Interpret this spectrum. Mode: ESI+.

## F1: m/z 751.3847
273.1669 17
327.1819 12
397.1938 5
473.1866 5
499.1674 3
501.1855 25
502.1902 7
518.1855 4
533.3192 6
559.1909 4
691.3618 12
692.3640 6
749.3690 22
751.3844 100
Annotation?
Level 4: C40H47FN10O4 | [M+H]+. Retention 380 s.
Peak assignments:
  m/z 499.1674 C32H23N2O4+
  m/z 559.1909 C34H26FN3O4+•
  m/z 691.3618 C38H44FN10O2+ loss of C2H4O2
  m/z 751.3844 precursor

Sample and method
Source: Chroogomphus ochraceus
Instrument: impact HD
Setting: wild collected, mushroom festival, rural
Material: mushroom fruiting body tissue
Extract: methanol
Data set: Mount Pisgah Mushrooms 2019 Samples
Tags: Mushrooms, Mount Pisgah
